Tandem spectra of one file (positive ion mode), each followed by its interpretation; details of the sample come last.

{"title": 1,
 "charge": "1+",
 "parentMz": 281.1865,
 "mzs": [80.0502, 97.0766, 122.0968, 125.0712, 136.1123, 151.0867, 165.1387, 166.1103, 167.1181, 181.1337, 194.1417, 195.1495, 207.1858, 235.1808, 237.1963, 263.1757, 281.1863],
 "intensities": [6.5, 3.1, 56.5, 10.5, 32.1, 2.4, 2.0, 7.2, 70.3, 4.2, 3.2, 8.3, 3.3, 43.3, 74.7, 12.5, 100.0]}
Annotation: Composition C15H25N2O3+; not identified further. Estimated probability 0.99. Eluted at 5.8 min.
Annotated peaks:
  281.1863 = C15H25N2O3+ (precursor)
  263.1757 = C15H23N2O2+ (loss of H2O)
  237.1963 = C14H25N2O+ (loss of CO2)
  235.1808 = C14H23N2O+ (loss of CH2O2)
  207.1858 = C13H23N2+ (loss of C2H2O3)
  195.1495 = C11H19N2O+ (loss of C4H6O2)
  181.1337 = C10H17N2O+
  167.1181 = C9H15N2O+
  136.1123 = C9H14N+
  125.0712 = C6H9N2O+
  122.0968 = C8H12N+
  97.0766 = C5H9N2+
  80.0502 = C5H6N+

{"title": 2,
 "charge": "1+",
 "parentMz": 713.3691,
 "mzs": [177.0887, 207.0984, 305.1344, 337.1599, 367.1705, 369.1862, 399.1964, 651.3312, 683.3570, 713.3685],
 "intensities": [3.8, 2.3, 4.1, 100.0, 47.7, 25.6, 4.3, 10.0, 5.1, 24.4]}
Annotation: Unknown. Eluted at 6.2 min.

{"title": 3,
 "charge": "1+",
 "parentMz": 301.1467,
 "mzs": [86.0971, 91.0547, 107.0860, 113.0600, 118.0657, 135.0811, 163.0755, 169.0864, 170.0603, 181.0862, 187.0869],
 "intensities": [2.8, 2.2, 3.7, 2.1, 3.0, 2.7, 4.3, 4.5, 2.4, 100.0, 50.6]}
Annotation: Unassigned. Eluted at 6.2 min.

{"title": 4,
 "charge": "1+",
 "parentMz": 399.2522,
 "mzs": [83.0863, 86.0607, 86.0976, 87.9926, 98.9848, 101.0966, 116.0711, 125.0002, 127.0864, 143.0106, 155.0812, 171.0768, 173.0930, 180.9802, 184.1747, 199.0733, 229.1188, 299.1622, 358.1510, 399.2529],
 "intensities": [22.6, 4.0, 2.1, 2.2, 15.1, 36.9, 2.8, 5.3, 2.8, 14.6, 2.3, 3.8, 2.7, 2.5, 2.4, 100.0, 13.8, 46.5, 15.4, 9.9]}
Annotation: C18H39O7P, [M+H]+: Tri(butoxyethyl)phosphate or an isomer (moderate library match). C(C)CCOCCOP(=O)(OCCOCCCC)OCCOCCCC. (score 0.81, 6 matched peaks). Eluted at 6.6 min.
Annotated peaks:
  399.2529 = C18H40O7P+ (precursor)
  299.1622 = C12H28O6P+
  199.0733 = C6H16O5P+
  143.0106 = C2H8O5P+
  125.0002 = C2H6O4P+
  101.0966 = C6H13O+
  98.9848 = H4O4P+
  83.0863 = C6H11+

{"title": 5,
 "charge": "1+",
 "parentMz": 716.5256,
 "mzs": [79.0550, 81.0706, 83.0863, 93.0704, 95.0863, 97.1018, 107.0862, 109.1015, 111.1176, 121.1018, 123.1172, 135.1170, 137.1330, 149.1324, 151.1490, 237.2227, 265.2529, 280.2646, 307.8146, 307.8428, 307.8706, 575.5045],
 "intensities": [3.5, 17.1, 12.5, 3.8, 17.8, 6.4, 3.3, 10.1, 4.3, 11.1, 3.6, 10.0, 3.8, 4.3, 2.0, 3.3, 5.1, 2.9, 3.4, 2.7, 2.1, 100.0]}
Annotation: Level 3: PE 34:2 | C39H74NO8P | [M+H]+. Eluted at 6.5 min.
Annotated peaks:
  575.5045 = C37H67O4+
  265.2529 = C18H33O+
  149.1324 = C11H17+
  135.1170 = C10H15+
  121.1018 = C9H13+
  111.1176 = C8H15+
  109.1015 = C8H13+
  97.1018 = C7H13+
  95.0863 = C7H11+
  83.0863 = C6H11+
  81.0706 = C6H9+

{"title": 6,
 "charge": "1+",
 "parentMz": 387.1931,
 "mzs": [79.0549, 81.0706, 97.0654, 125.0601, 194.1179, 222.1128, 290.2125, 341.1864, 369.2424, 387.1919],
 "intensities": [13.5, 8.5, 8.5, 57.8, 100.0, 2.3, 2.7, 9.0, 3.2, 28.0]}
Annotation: Ion C21H27N2O5+, likely [M+H]+ of C21H26N2O5; structure open. Estimated probability 0.92. Eluted at 5.7 min.
Annotated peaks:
  387.1919 = C21H27N2O5+ (precursor)
  341.1864 = C20H25N2O3+ (loss of CH2O2)
  194.1179 = C11H16NO2+
  125.0601 = C7H9O2+
  97.0654 = C6H9O+
  81.0706 = C6H9+
  79.0549 = C6H7+

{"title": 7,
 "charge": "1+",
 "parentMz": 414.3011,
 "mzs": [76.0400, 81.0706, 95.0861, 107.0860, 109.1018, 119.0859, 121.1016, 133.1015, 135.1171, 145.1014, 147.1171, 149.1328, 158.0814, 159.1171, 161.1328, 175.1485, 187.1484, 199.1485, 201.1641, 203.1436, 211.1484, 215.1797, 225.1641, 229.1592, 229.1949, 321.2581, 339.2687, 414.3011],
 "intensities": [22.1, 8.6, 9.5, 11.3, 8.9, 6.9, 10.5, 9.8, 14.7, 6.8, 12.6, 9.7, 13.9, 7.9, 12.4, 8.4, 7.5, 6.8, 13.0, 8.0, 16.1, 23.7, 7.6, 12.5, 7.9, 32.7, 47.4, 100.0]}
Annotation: Composition C26H40NO3+; not identified further. Likely class: Steroids and steroid derivatives. Possibly formed in the source. Estimated probability 1.00. Eluted at 6.0 min.
Annotated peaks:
  414.3011 = C26H40NO3+ (precursor)
  339.2687 = C24H35O+ (loss of C2H5NO2)
  321.2581 = C24H33+ (loss of C2H7NO3)
  229.1949 = C17H25+
  229.1592 = C16H21O+
  225.1641 = C17H21+
  215.1797 = C16H23+
  211.1484 = C16H19+
  203.1436 = C14H19O+
  201.1641 = C15H21+
  199.1485 = C15H19+
  187.1484 = C14H19+
  175.1485 = C13H19+
  161.1328 = C12H17+
  159.1171 = C12H15+
  158.0814 = C7H12NO3+
  149.1328 = C11H17+
  147.1171 = C11H15+
  145.1014 = C11H13+
  135.1171 = C10H15+
  133.1015 = C10H13+
  121.1016 = C9H13+
  119.0859 = C9H11+
  109.1018 = C8H13+
  107.0860 = C8H11+
  95.0861 = C7H11+
  81.0706 = C6H9+
  76.0400 = C2H6NO2+

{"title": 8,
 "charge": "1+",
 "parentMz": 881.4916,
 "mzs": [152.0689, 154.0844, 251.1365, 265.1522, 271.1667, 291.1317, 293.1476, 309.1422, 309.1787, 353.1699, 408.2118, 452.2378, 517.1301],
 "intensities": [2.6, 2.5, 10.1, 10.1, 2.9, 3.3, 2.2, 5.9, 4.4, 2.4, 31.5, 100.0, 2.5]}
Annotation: Unassigned. Eluted at 5.8 min.

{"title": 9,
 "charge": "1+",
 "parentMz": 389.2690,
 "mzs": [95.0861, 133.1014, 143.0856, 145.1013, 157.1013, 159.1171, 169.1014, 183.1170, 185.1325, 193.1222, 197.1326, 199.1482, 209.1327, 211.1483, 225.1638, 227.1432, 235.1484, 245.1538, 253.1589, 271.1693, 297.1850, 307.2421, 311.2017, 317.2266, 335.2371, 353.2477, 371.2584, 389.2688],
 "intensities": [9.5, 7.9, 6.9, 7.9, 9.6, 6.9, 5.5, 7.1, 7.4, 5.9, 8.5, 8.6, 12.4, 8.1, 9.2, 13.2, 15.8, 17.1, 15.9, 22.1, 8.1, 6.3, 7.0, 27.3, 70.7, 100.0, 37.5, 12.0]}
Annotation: Composition C24H37O4+; not identified further. Likely class: Steroids and steroid derivatives. Estimated probability 1.00. Eluted at 5.5 min.
Annotated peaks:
  389.2688 = C24H37O4+ (precursor)
  371.2584 = C24H35O3+ (loss of H2O)
  353.2477 = C24H33O2+ (loss of 2 H2O)
  335.2371 = C24H31O+ (loss of 3 H2O)
  317.2266 = C24H29+ (loss of H8O4)
  311.2017 = C21H27O2+ (loss of C3H10O2)
  307.2421 = C23H31+ (loss of CH6O4)
  271.1693 = C18H23O2+
  245.1538 = C16H21O2+
  227.1432 = C16H19O+
  225.1638 = C17H21+
  211.1483 = C16H19+
  209.1327 = C16H17+
  199.1482 = C15H19+
  197.1326 = C15H17+
  193.1222 = C12H17O2+
  185.1325 = C14H17+
  183.1170 = C14H15+
  169.1014 = C13H13+
  159.1171 = C12H15+
  157.1013 = C12H13+
  145.1013 = C11H13+
  143.0856 = C11H11+
  133.1014 = C10H13+
  95.0861 = C7H11+

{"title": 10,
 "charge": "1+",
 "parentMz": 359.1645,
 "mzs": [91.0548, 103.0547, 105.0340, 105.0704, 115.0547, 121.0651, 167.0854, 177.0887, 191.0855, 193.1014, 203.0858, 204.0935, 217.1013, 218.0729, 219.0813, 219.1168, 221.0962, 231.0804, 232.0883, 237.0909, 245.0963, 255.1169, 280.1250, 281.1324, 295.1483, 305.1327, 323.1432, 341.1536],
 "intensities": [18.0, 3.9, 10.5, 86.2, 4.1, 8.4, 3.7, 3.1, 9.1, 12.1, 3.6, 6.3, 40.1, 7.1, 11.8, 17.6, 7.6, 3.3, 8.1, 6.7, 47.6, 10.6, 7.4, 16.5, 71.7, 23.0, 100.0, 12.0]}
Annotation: Composition C24H23O3+; not identified further. Estimated probability 0.98. Eluted at 6.5 min.
Annotated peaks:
  341.1536 = C24H21O2+ (loss of H2O)
  323.1432 = C24H19O+ (loss of 2 H2O)
  305.1327 = C24H17+ (loss of 3 H2O)
  295.1483 = C23H19+ (loss of CH2O2 + H2O)
  281.1324 = C22H17+ (loss of C2H6O3)
  255.1169 = C20H15+
  245.0963 = C18H13O+
  237.0909 = C16H13O2+
  221.0962 = C16H13O+
  219.1168 = C17H15+
  219.0813 = C16H11O+
  217.1013 = C17H13+
  193.1014 = C15H13+
  191.0855 = C15H11+
  121.0651 = C8H9O+
  115.0547 = C9H7+
  105.0704 = C8H9+
  105.0340 = C7H5O+
  91.0548 = C7H7+

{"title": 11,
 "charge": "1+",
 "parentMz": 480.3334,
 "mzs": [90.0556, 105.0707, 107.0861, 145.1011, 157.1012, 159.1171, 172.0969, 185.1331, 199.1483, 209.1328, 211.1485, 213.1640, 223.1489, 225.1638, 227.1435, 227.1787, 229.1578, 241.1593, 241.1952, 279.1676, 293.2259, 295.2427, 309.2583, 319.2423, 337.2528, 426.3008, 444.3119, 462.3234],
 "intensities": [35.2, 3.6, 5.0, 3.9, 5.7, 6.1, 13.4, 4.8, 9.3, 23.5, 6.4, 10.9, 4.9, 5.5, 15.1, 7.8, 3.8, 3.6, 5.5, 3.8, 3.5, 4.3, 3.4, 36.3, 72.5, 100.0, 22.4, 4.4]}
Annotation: Neutral formula C27H45NO6 ([M+H]+); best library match Ala-CA, SMILES CC(NC(=O)CCC(C)C1CCC2C3C(O)CC4CC(O)CCC4(C)C3CC(O)C12C)C(=O)O. Eluted at 5.6 min.
Annotated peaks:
  462.3234 = C27H44NO5+ (loss of H2O)
  444.3119 = C27H42NO4+ (loss of 2 H2O)
  426.3008 = C27H40NO3+ (loss of 3 H2O)
  337.2528 = C24H33O+
  319.2423 = C24H31+
  241.1952 = C18H25+
  241.1593 = C17H21O+
  227.1787 = C17H23+
  227.1435 = C16H19O+
  225.1638 = C17H21+
  223.1489 = C17H19+
  213.1640 = C16H21+
  211.1485 = C16H19+
  209.1328 = C16H17+
  199.1483 = C15H19+
  185.1331 = C14H17+
  172.0969 = C8H14NO3+ from *C(C)CCC(=O)NC(C)C(=O)O
  159.1171 = C12H15+
  157.1012 = C12H13+
  145.1011 = C11H13+
  107.0861 = C8H11+
  105.0707 = C8H9+
  90.0556 = C3H8NO2+

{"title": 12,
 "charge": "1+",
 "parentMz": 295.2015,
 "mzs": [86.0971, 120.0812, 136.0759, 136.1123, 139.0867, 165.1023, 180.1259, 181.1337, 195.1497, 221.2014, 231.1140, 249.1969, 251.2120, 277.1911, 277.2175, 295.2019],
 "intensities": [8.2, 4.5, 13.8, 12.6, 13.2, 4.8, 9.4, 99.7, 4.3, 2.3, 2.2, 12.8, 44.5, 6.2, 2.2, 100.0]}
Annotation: Ion C16H27N2O3+, likely [M+H]+ of C16H26N2O3; structure open. Estimated probability 0.85. Eluted at 6.0 min.
Annotated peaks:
  295.2019 = C16H27N2O3+ (precursor)
  277.1911 = C16H25N2O2+ (loss of H2O)
  251.2120 = C15H27N2O+ (loss of CO2)
  249.1969 = C15H25N2O+ (loss of CH2O2)
  195.1497 = C11H19N2O+
  181.1337 = C10H17N2O+
  165.1023 = C9H13N2O+
  139.0867 = C7H11N2O+
  136.1123 = C9H14N+
  136.0759 = C8H10NO+
  120.0812 = C8H10N+
  86.0971 = C5H12N+

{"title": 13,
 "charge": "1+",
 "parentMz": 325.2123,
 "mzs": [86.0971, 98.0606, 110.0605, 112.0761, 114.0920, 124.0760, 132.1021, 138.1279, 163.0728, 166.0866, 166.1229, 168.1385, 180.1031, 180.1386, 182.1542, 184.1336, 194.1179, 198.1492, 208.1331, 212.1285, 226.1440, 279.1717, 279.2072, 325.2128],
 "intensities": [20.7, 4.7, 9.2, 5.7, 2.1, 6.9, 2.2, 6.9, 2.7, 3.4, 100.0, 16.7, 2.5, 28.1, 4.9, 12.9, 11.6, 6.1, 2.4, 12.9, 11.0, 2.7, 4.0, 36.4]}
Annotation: Composition C17H29N2O4+; not identified further. Likely class: Carboxylic acids and derivatives. Estimated probability 0.99. Eluted at 5.6 min.
Annotated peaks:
  325.2128 = C17H29N2O4+ (precursor)
  279.2072 = C16H27N2O2+ (loss of CH2O2)
  226.1440 = C12H20NO3+ (loss of C5H9NO)
  212.1285 = C11H18NO3+
  198.1492 = C11H20NO2+
  194.1179 = C11H16NO2+
  184.1336 = C10H18NO2+
  182.1542 = C11H20NO+
  180.1386 = C11H18NO+
  168.1385 = C10H18NO+
  166.1229 = C10H16NO+
  138.1279 = C9H16N+
  124.0760 = C7H10NO+
  112.0761 = C6H10NO+
  110.0605 = C6H8NO+
  98.0606 = C5H8NO+
  86.0971 = C5H12N+

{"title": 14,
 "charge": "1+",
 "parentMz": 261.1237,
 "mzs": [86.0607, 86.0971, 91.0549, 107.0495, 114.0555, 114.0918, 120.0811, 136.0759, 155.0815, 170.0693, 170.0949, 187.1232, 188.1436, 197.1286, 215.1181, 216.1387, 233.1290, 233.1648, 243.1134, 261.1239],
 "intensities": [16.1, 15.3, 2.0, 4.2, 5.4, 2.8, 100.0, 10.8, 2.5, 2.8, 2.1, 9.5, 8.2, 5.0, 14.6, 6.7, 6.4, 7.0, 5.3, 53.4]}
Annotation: Ion C14H17N2O3+, likely [M+H]+ of C14H16N2O3; structure open. Estimated probability 0.96. Eluted at 5.9 min.
Structure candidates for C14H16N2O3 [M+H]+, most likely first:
  cyclo(Phe-4-Hyp), O=C1C(Cc2ccccc2)N=C(O)C2CC(O)CN12: 0.26
  cyclo(-L-Phe-D-6-Hyp), O=C1C(Cc2ccccc2)N=C(O)C2(O)CCCN12: 0.10
  3S-hydroxylcyclo(S-Pro-S-Phe), O=C1NC(Cc2ccccc2)C(=O)N2C(O)CCC12: 0.04
  none of these: 0.60
Annotated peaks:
  261.1239 = C14H17N2O3+ (precursor)
  243.1134 = C14H15N2O2+ (loss of H2O)
  233.1290 = C13H17N2O2+ (loss of CO)
  215.1181 = C13H15N2O+ (loss of CH2O2)
  187.1232 = C12H15N2+ (loss of C2H2O3)
  136.0759 = C8H10NO+
  120.0811 = C8H10N+
  114.0555 = C5H8NO2+
  107.0495 = C7H7O+
  86.0971 = C5H12N+
  86.0607 = C4H8NO+

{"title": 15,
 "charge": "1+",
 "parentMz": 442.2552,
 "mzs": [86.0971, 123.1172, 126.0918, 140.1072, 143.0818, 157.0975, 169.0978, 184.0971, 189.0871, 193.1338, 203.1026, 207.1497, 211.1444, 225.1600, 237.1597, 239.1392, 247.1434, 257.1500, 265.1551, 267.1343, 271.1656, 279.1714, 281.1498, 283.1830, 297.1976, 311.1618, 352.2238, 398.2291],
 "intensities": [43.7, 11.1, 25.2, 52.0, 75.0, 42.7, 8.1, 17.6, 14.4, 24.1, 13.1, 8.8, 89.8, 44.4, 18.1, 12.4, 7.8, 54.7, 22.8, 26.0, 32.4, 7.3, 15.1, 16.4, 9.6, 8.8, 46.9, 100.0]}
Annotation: Composition C21H36N3O7+; not identified further. Estimated probability 0.93. Eluted at 6.2 min.
Annotated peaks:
  398.2291 = C19H32N3O6+ (loss of C2H4O)
  352.2238 = C18H30N3O4+ (loss of C3H6O3)
  311.1618 = C15H23N2O5+
  297.1976 = C19H25N2O+
  281.1498 = C14H21N2O4+
  279.1714 = C15H23N2O3+
  271.1656 = C13H23N2O4+
  267.1343 = C13H19N2O4+
  265.1551 = C14H21N2O3+
  257.1500 = C12H21N2O4+
  247.1434 = C14H19N2O2+
  239.1392 = C12H19N2O3+
  237.1597 = C13H21N2O2+
  225.1600 = C12H21N2O2+
  211.1444 = C11H19N2O2+
  207.1497 = C12H19N2O+
  203.1026 = C8H15N2O4+
  193.1338 = C11H17N2O+
  189.0871 = C7H13N2O4+
  184.0971 = C9H14NO3+
  169.0978 = C8H13N2O2+
  157.0975 = C7H13N2O2+
  143.0818 = C6H11N2O2+
  140.1072 = C8H14NO+
  126.0918 = C7H12NO+
  123.1172 = C9H15+
  86.0971 = C5H12N+

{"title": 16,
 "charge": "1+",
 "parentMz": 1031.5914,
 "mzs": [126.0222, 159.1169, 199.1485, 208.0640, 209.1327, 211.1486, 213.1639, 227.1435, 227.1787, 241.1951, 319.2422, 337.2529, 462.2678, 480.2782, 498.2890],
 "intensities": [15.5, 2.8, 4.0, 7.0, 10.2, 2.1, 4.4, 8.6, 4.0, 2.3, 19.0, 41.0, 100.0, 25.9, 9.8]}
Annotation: Composition C52H91N2O14S2+; not identified further. Estimated probability 1.00. Eluted at 6.0 min.
Structure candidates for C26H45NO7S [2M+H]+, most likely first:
  Taurocholic acid, CC(CCC(=O)NCCS(=O)(=O)O)C1CCC2C3C(O)CC4CC(O)CCC4(C)C3CC(O)C12C: 0.30
  none of these: 0.70
Annotated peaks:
  462.2678 = C26H40NO4S+
  227.1435 = C16H19O+
  213.1639 = C16H21+
  208.0640 = C7H14NO4S+
  199.1485 = C15H19+
  126.0222 = C2H8NO3S+

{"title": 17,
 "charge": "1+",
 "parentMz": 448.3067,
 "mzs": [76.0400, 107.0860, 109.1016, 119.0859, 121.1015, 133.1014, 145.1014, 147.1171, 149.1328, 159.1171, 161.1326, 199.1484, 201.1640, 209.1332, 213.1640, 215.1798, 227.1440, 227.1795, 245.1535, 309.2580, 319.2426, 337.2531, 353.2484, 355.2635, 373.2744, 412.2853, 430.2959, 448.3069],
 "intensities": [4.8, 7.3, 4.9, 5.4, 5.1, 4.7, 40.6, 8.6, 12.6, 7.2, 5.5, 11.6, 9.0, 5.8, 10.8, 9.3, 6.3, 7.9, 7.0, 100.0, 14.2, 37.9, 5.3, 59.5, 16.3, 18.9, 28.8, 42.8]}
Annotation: Composition C26H42NO5+; not identified further. Likely class: Steroids and steroid derivatives. Estimated probability 1.00. Eluted at 5.8 min.
Annotated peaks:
  448.3069 = C26H42NO5+ (precursor)
  430.2959 = C26H40NO4+ (loss of H2O)
  412.2853 = C26H38NO3+ (loss of 2 H2O)
  373.2744 = C24H37O3+ (loss of C2H5NO2)
  355.2635 = C24H35O2+ (loss of C2H7NO3)
  353.2484 = C24H33O2+ (loss of C2H9NO3)
  337.2531 = C24H33O+
  319.2426 = C24H31+
  309.2580 = C23H33+
  245.1535 = C16H21O2+
  227.1795 = C17H23+
  227.1440 = C16H19O+
  215.1798 = C16H23+
  213.1640 = C16H21+
  209.1332 = C16H17+
  201.1640 = C15H21+
  199.1484 = C15H19+
  161.1326 = C12H17+
  159.1171 = C12H15+
  149.1328 = C11H17+
  147.1171 = C11H15+
  145.1014 = C11H13+
  133.1014 = C10H13+
  121.1015 = C9H13+
  119.0859 = C9H11+
  109.1016 = C8H13+
  107.0860 = C8H11+
  76.0400 = C2H6NO2+

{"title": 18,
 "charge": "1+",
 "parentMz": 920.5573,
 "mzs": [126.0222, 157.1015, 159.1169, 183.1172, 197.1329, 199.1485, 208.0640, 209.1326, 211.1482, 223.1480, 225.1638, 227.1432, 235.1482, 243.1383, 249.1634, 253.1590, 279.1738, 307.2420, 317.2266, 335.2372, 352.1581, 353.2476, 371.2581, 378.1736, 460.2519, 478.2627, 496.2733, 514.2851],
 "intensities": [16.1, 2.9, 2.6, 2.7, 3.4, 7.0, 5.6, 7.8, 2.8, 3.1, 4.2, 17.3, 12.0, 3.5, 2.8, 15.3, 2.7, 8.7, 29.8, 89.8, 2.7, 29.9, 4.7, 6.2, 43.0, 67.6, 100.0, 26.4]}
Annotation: Not annotated. Eluted at 5.5 min.

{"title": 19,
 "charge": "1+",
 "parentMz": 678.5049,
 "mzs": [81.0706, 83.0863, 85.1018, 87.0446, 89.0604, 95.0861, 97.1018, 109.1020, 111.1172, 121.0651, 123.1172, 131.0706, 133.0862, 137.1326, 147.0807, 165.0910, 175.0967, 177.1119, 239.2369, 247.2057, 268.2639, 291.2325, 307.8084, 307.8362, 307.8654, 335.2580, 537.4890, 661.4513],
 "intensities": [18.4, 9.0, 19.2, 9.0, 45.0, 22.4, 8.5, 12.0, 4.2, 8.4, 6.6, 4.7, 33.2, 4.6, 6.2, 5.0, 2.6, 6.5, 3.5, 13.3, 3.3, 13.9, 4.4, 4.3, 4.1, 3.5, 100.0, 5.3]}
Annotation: [M+H]+ of PE 31:0, C36H72NO8P (rule-based lipid annotation). Eluted at 6.7 min.
Annotated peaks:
  537.4890 = C34H65O4+
  291.2325 = C19H31O2+
  247.2057 = C17H27O+
  165.0910 = C10H13O2+
  147.0807 = C10H11O+
  137.1326 = C10H17+
  131.0706 = C6H11O3+
  123.1172 = C9H15+
  121.0651 = C8H9O+
  111.1172 = C8H15+
  109.1020 = C8H13+
  97.1018 = C7H13+
  95.0861 = C7H11+
  87.0446 = C4H7O2+
  85.1018 = C6H13+
  83.0863 = C6H11+
  81.0706 = C6H9+

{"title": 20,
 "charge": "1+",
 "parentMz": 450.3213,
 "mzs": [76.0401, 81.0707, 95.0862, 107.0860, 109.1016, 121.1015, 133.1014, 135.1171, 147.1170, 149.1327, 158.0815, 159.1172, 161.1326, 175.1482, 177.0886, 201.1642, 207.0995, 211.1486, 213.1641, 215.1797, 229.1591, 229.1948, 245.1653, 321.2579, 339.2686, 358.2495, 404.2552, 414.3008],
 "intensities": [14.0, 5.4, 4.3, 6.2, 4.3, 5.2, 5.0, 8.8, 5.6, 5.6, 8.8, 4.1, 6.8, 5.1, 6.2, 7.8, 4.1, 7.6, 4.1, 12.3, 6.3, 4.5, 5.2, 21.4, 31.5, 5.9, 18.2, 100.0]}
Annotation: Glycoursodeoxycholic acid, CC(CCC(=O)NCC(=O)O)C1CCC2C3C(O)CC4CC(O)CCC4(C)C3CCC12C or a close isomer (C26H43NO5, [M+H]+). Likely class: Steroids and steroid derivatives. Estimated probability 0.97. Eluted at 6.2 min.
Structure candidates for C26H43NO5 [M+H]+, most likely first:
  glycodeoxycholic acid, CC(CCC(=O)NCC(=O)O)C1CCC2C3CCC4CC(O)CCC4(C)C3CC(O)C12C: 0.30
  Glycoursodeoxycholic acid, CC(CCC(=O)NCC(=O)O)C1CCC2C3C(O)CC4CC(O)CCC4(C)C3CCC12C: 0.11
  none of these: 0.59
Annotated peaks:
  414.3008 = C26H40NO3+ (loss of 2 H2O)
  404.2552 = C24H36O5+•
  339.2686 = C24H35O+
  321.2579 = C24H33+
  229.1948 = C17H25+
  229.1591 = C16H21O+
  215.1797 = C16H23+
  213.1641 = C16H21+
  211.1486 = C16H19+
  201.1642 = C15H21+
  175.1482 = C13H19+
  161.1326 = C12H17+
  159.1172 = C12H15+
  158.0815 = C7H12NO3+
  149.1327 = C11H17+
  147.1170 = C11H15+
  135.1171 = C10H15+
  133.1014 = C10H13+
  121.1015 = C9H13+
  109.1016 = C8H13+
  107.0860 = C8H11+
  95.0862 = C7H11+
  81.0707 = C6H9+
  76.0401 = C2H6NO2+

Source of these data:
Source: Alteromonas
Acquired on: Q Exactive
Sample: genotype: wild type; extract: PPL SPE, not acidified; medium: iron-supplemented medium
Title: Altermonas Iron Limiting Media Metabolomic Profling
Keywords: Altermonas, Petrobactin, Siderophores, Metabolomics
Accession: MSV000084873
